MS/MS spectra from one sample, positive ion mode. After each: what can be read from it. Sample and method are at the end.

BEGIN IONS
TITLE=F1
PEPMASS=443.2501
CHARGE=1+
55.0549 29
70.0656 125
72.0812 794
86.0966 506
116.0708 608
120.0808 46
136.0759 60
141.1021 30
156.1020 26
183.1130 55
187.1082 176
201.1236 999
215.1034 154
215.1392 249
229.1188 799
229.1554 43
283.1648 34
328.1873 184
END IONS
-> Fragments: 229.1188 C10H17N2O4+, 215.1392 C10H19N2O3+, 201.1236 C9H17N2O3+, 116.0708 C5H10NO2+, 86.0966 C5H12N+, 72.0812 C4H10N+. Likely formula C20H34N4O7 ([M+H]+, ion C20H35N4O7+). tR 241 s.

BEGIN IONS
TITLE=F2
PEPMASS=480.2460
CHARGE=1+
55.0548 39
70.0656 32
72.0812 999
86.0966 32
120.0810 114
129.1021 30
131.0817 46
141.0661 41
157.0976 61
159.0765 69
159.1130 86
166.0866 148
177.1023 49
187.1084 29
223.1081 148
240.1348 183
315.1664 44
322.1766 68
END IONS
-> Fragment formulas: 240.1348 C11H18N3O3+, 223.1081 C11H15N2O3+, 166.0866 C9H12NO2+, 159.1130 C7H15N2O2+, 120.0810 C8H10N+, 72.0812 C4H10N+. Likely formula C22H33N5O7 ([M+H]+, ion C22H34N5O7+). Likely class: Polypeptides. tR 231 s.
Possible structures for C22H33N5O7 [M+H]+ (probability): CC(N)C(=O)NC(CO)C(=O)NC(C(=O)NCC(=O)NC(Cc1ccccc1)C(=O)O)C(C)C (in silico) 13%; other 87%

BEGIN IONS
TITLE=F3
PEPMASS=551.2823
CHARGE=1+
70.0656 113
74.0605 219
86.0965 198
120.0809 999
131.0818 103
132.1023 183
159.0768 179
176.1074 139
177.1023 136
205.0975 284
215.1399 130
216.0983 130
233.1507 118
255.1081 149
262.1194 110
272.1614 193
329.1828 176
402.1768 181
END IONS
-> Main product ions: 272.1614 C12H22N3O4+, 205.0975 C11H13N2O2+, 132.1023 C6H14NO2+, 120.0809 C8H10N+, 86.0965 C5H12N+, 74.0605 C3H8NO+. Likely formula C25H38N6O8 ([M+H]+, ion C25H39N6O8+). Likely class: Polypeptides. tR 239 s.
Possible structures for C25H38N6O8 [M+H]+ (probability): CC(C)CC(NC(=O)C(NC(=O)CNC(=O)CNC(=O)CNC(=O)C(N)Cc1ccccc1)C(C)O)C(=O)O (in silico) 15%; other 85%

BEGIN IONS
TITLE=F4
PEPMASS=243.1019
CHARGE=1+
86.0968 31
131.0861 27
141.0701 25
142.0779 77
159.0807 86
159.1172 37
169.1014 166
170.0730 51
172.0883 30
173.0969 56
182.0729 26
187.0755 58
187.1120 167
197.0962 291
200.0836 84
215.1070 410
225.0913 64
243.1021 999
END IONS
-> Main product ions: 215.1070 C14H15O2+, 197.0962 C14H13O+, 187.1120 C13H15O+, 169.1014 C13H13+. The ion is C15H15O3+. tR 250 s.

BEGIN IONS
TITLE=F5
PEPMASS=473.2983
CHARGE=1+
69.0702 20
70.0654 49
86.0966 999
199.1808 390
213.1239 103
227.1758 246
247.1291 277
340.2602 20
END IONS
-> Peaks explained: 199.1808 C11H23N2O+, 86.0966 C5H12N+. The ion is C22H41N4O7+. tR 242 s.

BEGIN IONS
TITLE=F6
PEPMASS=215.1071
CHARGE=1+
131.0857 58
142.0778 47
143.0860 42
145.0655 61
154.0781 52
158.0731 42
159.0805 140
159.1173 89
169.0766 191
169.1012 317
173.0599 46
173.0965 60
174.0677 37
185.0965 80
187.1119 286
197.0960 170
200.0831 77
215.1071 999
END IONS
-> Peaks explained: 197.0960 C14H13O+, 187.1119 C13H15O+, 169.1012 C13H13+. The ion is C14H15O2+. Possibly an in-source product of F4. tR 252 s.

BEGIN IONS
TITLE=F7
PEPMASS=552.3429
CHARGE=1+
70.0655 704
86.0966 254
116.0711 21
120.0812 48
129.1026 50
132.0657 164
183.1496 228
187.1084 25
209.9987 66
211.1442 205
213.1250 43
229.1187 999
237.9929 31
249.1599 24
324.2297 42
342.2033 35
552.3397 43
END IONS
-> Fragment formulas: 229.1187 C10H17N2O4+, 86.0966 C5H12N+, 70.0655 C4H8N+. Likely formula C27H45N5O7 ([M+H]+, ion C27H46N5O7+). Likely class: Polypeptides. tR 254 s.

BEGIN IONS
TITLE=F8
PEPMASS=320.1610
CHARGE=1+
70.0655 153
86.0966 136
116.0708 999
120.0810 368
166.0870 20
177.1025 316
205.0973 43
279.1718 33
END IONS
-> Fragment formulas: 205.0973 C11H13N2O2+, 177.1025 C10H13N2O+, 120.0810 C8H10N+, 116.0708 C5H10NO2+, 86.0966 C5H12N+, 70.0655 C4H8N+. Likely formula C16H21N3O4 ([M+H]+, ion C16H22N3O4+). Likely class: Carboxylic acids and derivatives. tR 227 s.
Possible structures for C16H21N3O4 [M+H]+ (probability): Gly-Phe-Pro, NCC(=O)NC(Cc1ccccc1)C(=O)N1CCCC1C(=O)O 28%; Phe-Gly-Pro, NC(Cc1ccccc1)C(=O)NCC(=O)N1CCCC1C(=O)O 9%; other 63%

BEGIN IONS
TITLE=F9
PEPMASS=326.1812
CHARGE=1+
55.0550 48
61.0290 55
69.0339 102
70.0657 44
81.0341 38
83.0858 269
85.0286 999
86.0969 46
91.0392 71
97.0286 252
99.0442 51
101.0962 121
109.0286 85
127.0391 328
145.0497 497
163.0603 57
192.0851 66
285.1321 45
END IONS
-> Likely formula C13H24O8 ([M+NH4]+, ion C13H28NO8+). Likely class: Fatty Acyls. tR 257 s.

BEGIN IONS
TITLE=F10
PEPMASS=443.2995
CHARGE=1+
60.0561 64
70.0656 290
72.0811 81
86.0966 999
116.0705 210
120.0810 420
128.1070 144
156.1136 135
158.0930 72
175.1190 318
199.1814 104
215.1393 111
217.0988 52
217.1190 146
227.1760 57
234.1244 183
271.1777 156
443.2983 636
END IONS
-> Fragment formulas: 120.0810 C8H10N+, 86.0966 C5H12N+. Likely formula C20H38N6O5 ([M+H]+, ion C20H39N6O5+). tR 227 s.
Possible structures for C20H38N6O5 [M+H]+ (probability): Leupeptin acid, CC(=O)NC(CC(C)C)C(=O)NC(CC(C)C)C(=O)NC(CCCN=C(N)N)C(=O)O 30%; other 70%

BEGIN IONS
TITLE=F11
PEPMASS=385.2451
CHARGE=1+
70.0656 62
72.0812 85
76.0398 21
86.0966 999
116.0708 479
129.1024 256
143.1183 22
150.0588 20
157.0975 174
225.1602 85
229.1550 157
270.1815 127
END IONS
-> Assigned ions: 270.1815 C13H24N3O3+, 229.1550 C11H21N2O3+, 157.0975 C7H13N2O2+, 129.1024 C6H13N2O+, 116.0708 C5H10NO2+, 86.0966 C5H12N+. Likely formula C18H32N4O5 ([M+H]+, ion C18H33N4O5+). tR 236 s.

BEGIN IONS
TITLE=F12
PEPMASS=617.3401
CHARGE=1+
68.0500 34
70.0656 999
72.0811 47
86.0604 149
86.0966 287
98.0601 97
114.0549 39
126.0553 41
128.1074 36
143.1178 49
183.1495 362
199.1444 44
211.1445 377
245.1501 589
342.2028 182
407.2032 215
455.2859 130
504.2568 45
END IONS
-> Fragments: 245.1501 C11H21N2O4+, 70.0656 C4H8N+. Likely formula C28H48N4O11 ([M+H]+, ion C28H49N4O11+). tR 253 s.

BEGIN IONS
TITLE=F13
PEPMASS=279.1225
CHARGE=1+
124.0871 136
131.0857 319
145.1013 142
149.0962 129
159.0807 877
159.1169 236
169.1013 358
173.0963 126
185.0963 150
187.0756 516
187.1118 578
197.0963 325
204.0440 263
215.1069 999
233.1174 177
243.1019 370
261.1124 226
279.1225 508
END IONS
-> Assigned ions: 215.1069 C14H15O2+, 187.1118 C13H15O+, 187.0756 C12H11O2+, 159.0807 C11H11O+. Likely formula C15H18O5 ([M+H]+, ion C15H19O5+). Likely class: Prenol lipids. tR 249 s.

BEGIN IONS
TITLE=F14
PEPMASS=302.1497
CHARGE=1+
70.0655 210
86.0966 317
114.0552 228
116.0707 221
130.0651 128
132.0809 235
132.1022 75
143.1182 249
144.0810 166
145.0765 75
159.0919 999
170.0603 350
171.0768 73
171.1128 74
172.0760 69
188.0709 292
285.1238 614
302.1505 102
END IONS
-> The precursor loses H3N (ammonia) to 285.1238. Marker ions: 159.0919 tryptophan immonium. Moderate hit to trp-pro, NC(Cc1c[nH]c2ccccc12)C(=O)N1CCCC1C(=O)O; C16H19N3O3 as [M+H]+. The formula is firmer than the structure. Compound class: Organic acids and derivatives > Carboxylic acids and derivatives. tR 237 s.

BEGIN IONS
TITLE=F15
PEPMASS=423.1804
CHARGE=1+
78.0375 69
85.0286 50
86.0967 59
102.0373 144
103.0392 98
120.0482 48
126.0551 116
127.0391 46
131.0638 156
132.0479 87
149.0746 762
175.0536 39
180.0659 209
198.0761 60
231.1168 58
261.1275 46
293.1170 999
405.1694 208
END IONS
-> Fragment formulas: 405.1694 C17H29N2O7S+, 293.1170 C11H21N2O5S+, 180.0659 C9H10NO3+, 149.0746 C5H13N2OS+. Likely formula C17H30N2O8S ([M+H]+, ion C17H31N2O8S+). tR 247 s.
Possible structures for C17H30N2O8S [M+H]+ (probability): CC(C)(CO)C(O)C(=O)NCCC(=O)NCCSC(=O)CC(O)CCC(=O)O 11%; CC(O)(CC(=O)O)CC(=O)SCCNC(=O)CCNC(=O)C(O)C(C)(C)CO (in silico) 5%; other 84%

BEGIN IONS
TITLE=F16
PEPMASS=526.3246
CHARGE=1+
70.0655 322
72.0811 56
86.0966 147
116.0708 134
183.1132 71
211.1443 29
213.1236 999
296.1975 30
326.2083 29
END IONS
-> Peaks explained: 213.1236 C10H17N2O3+, 70.0655 C4H8N+. Likely formula C25H43N5O7 ([M+H]+, ion C25H44N5O7+). Likely class: Polypeptides. tR 220 s.
Possible structures for C25H43N5O7 [M+H]+ (probability): CCC(C)C(NC(=O)C(CO)NC(=O)C(N)CC(C)C)C(=O)N1CCCC1C(=O)N1CCCC1C(=O)O 9%; CC(C)CC(NC(=O)C(NC(=O)C(N)C(C)C)C(C)O)C(=O)N1CCCC1C(=O)N1CCCC1C(=O)O (in silico) 8%; other 83%

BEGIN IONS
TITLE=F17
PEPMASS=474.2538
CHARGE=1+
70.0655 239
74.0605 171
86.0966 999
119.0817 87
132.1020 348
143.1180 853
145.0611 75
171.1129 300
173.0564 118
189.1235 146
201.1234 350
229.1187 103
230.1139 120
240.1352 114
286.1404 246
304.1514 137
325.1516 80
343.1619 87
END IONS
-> Main product ions: 286.1404 C12H20N3O5+, 201.1234 C9H17N2O3+, 171.1129 C8H15N2O2+, 143.1180 C7H15N2O+, 132.1020 C6H14NO2+, 86.0966 C5H12N+. Likely formula C20H35N5O8 ([M+H]+, ion C20H36N5O8+). tR 257 s.

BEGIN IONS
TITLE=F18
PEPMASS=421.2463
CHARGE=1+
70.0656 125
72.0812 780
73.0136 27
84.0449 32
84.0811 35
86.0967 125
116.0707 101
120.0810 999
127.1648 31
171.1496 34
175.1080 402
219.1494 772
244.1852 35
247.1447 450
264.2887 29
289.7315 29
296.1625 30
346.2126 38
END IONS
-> Likely formula C21H32N4O5 ([M+H]+, ion C21H33N4O5+). Likely class: Polypeptides. tR 233 s.
Possible structures for C21H32N4O5 [M+H]+ (probability): CC(C)C(NC(=O)C(N)Cc1ccccc1)C(=O)NC(C(=O)NCC(=O)O)C(C)C (in silico) 18%; other 82%

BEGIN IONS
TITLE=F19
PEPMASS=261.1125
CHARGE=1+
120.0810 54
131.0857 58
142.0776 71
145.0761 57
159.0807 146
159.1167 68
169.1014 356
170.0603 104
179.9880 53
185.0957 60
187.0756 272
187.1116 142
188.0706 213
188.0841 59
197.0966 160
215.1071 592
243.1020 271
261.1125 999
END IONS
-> Main product ions: 215.1071 C14H15O2+, 187.0756 C12H11O2+, 169.1014 C13H13+. Tentative composition C15H17O4+. tR 253 s.

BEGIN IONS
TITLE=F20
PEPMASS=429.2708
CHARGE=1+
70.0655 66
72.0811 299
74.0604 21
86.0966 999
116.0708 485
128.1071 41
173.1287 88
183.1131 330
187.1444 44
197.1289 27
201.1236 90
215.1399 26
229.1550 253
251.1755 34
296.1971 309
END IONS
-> Main product ions: 183.1131 C9H15N2O2+, 116.0708 C5H10NO2+, 86.0966 C5H12N+. Likely formula C20H36N4O6 ([M+H]+, ion C20H37N4O6+). tR 247 s.

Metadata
Acquired on: Q Exactive
Sample metadata: material: Lettuce; method: reverse phase C18, positive ESI, Q Exactive; extract: methanol-water 1:1
Data set: Burger ingredients common human diet
